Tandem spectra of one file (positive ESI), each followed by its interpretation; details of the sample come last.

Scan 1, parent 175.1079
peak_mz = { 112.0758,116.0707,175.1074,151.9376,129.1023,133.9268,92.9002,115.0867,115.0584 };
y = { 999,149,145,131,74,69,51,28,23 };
Ion C7H15N2O3+, likely [M+H]+ of C7H14N2O3; structure open. Confidence 0.72. Elutes at 20 s.
Peaks:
  112.0758: C6H10NO+ (CH5NO2 lost)
  116.0707: C5H10NO2+ (C2H5NO lost)
  129.1023: C6H13N2O+ (CH2O2 lost)
  175.1074: C7H15N2O3+ (precursor)

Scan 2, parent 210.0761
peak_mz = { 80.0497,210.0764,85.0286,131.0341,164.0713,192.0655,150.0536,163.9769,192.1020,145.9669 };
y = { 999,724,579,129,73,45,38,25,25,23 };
Ion C10H12NO4+, likely [M]+ of C10H12NO4; structure open. Confidence 0.91. Elutes at 21 s.
Peaks:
  80.0497: C5H6N+
  85.0286: C4H5O2+
  131.0341: C5H7O4+ (C5H5N lost)
  164.0713: C9H10NO2+ (CH2O2 lost)
  192.0655: C10H10NO3+ (H2O lost)
  210.0764: C10H12NO4+ (precursor)
Chance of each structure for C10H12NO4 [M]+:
  22% O=C(O)CCC(C(=O)O)[n+]1ccccc1 (in silico)
  78% none of these

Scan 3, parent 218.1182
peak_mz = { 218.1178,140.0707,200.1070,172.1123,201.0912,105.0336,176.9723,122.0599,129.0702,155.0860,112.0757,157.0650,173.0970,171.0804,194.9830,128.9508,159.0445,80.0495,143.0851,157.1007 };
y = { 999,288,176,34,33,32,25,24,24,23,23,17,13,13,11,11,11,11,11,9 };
Ion C13H16NO2+, likely [M+H]+ of C13H15NO2; structure open. Confidence 0.97. Elutes at 187 s.
Peaks:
  105.0336: C7H5O+
  112.0757: C6H10NO+
  122.0599: C7H8NO+ (C6H8O lost)
  129.0702: C10H9+ (C3H7NO2 lost)
  140.0707: C7H10NO2+ (C6H6 lost)
  155.0860: C12H11+ (CH5NO2 lost)
  157.0650: C11H9O+ (C2H7NO lost)
  171.0804: C12H11O+ (CH5NO lost)
  172.1123: C12H14N+ (CH2O2 lost)
  173.0970: C12H13O+ (CH3NO lost)
  200.1070: C13H14NO+ (H2O lost)
  201.0912: C13H13O2+ (NH3 lost)
  218.1178: C13H16NO2+ (precursor)
Chance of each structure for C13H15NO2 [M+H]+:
  35% 3-benzoylazepan-2-one, O=C1NCCCCC1C(=O)c1ccccc1
  4% 3-phenacylpiperidin-2-one, O=C(CC1CCCNC1=O)c1ccccc1 (in silico)
  61% none of these

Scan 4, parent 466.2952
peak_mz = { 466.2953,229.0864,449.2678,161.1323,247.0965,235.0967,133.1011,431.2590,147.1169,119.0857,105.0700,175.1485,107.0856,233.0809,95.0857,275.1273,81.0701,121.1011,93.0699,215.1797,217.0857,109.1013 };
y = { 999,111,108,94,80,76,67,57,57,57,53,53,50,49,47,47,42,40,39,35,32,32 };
The ion is C29H40NO4+. Confidence 0.99. Elutes at 224 s.
Peaks:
  81.0701: C6H9+
  93.0699: C7H9+
  95.0857: C7H11+
  105.0700: C8H9+
  107.0856: C8H11+
  109.1013: C8H13+
  119.0857: C9H11+
  121.1011: C9H13+
  133.1011: C10H13+
  147.1169: C11H15+
  161.1323: C12H17+
  175.1485: C13H19+
  215.1797: C16H23+
  217.0857: C13H13O3+
  229.0864: C14H13O3+
  233.0809: C13H13O4+
  235.0967: C13H15O4+
  247.0965: C14H15O4+
  275.1273: C16H19O4+
  431.2590: C29H35O3+ (H2O + NH3 lost)
  449.2678: C29H37O4+ (NH3 lost)
  466.2953: C29H40NO4+ (precursor)

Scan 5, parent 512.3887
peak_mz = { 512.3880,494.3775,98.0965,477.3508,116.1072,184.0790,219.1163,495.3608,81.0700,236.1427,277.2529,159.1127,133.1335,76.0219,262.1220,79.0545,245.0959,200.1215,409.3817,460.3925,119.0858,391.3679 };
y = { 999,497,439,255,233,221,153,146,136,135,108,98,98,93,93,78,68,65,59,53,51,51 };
Formula C28H53N3O3S ([M+H]+), rings plus double bonds: 4. No structure assigned. Elutes at 279 s.
Peaks:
  76.0219: C2H6NS+
  79.0545: C6H7+
  81.0700: C6H9+
  98.0965: C6H12N+
  116.1072: C6H14NO+
  119.0858: C9H11+
  133.1335: C6H17N2O+
  159.1127: C7H15N2O2+
  184.0790: C9H14NOS+
  200.1215: C9H18N3S+
  277.2529: C19H33O+
  391.3679: C25H47N2O+
  477.3508: C28H49N2O2S+ (H2O + NH3 lost)
  494.3775: C28H52N3O2S+ (H2O lost)
  495.3608: C28H51N2O3S+ (NH3 lost)
  512.3880: C28H54N3O3S+ (precursor)

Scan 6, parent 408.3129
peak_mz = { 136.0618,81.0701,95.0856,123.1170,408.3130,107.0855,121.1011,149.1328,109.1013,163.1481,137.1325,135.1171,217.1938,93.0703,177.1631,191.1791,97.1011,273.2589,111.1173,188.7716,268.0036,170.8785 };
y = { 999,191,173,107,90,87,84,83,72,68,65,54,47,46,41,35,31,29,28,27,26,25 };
Ion C25H38N5+, likely [M+H]+ of C25H37N5; structure open. Confidence 0.87. Elutes at 281 s.
Peaks:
  81.0701: C6H9+
  93.0703: C7H9+
  95.0856: C7H11+
  107.0855: C8H11+
  109.1013: C8H13+
  121.1011: C9H13+
  123.1170: C9H15+
  135.1171: C10H15+
  136.0618: C5H6N5+
  137.1325: C10H17+
  149.1328: C11H17+
  163.1481: C12H19+
  177.1631: C13H21+
  408.3130: C25H38N5+ (precursor)
Chance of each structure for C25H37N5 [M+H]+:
  7% C=C1CCC2C(C)(C)CCCC2(C)C1CCC(C)=CCn1cnc2ncnc(N)c21 (in silico)
  5% CC(C)=CCCC(C)=CCCC(C)=CCCC(C)=CCn1cnc2ncnc(N)c21
  4% CC(=CCn1cnc2ncnc(N)c21)CCC1(C)C(C)CCC2(C)C(C)=CCCC21 (in silico)
  3% CC(=CCn1cnc2ncnc(N)c21)CCC1(C)C2=CCCC(C)(C)C2CCC1C (in silico)
  81% none of these

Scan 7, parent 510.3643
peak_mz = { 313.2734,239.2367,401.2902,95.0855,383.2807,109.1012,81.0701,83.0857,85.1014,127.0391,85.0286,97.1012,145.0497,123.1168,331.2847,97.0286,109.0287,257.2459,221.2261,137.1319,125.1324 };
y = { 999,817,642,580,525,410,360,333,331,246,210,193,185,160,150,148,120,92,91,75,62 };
Ion C25H52NO9+, likely [M+NH4]+ of C25H48O9; structure open. Confidence 0.91. Elutes at 318 s.
Peaks:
  81.0701: C6H9+
  83.0857: C6H11+
  85.0286: C4H5O2+
  85.1014: C6H13+
  95.0855: C7H11+
  97.0286: C5H5O2+
  97.1012: C7H13+
  109.0287: C6H5O2+
  109.1012: C8H13+
  123.1168: C9H15+
  125.1324: C9H17+
  127.0391: C6H7O3+
  137.1319: C10H17+
  145.0497: C6H9O4+
  221.2261: C16H29+
  239.2367: C16H31O+
  313.2734: C19H37O3+
  331.2847: C19H39O4+
  383.2807: C22H39O5+
  401.2902: C22H41O6+
Chance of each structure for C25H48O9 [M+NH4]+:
  14% CCCCCCCCCCCCCCCC(=O)OCC1OC(OCC(O)CO)C(O)C(O)C1O
  3% CCCCCCCCCCCCCCCC(=O)OCC1OC(OC(CO)CO)C(O)C(O)C1O (in silico)
  83% none of these

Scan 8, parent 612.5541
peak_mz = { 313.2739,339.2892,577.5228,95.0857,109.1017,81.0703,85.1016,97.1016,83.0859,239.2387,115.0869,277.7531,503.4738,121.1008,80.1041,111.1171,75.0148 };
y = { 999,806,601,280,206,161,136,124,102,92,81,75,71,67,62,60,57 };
diacylglycerol; DG 16:0_18:1; C37H70O5; [M+NH4]+. Elutes at 604 s.
Peaks:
  81.0703: C6H9+
  83.0859: C6H11+
  85.1016: C6H13+
  95.0857: C7H11+
  97.1016: C7H13+
  109.1017: C8H13+
  111.1171: C8H15+
  121.1008: C9H13+
  313.2739: C19H37O3+
  339.2892: C21H39O3+

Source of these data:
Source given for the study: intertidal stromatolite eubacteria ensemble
Mass spectrometer: Q Exactive
Preparation in this study: Dried or wet substrate cores extracted with 100% methanol; reverse-phase C18 LC-MS/MS on Q Exactive, positive ESI.
This injection: setting: Lower of pool; extract: methanol (100%); time: day 1; core depth: middle; material: stromatolite substrate core; method: C18 reverse phase, positive ESI, Q Exactive
Data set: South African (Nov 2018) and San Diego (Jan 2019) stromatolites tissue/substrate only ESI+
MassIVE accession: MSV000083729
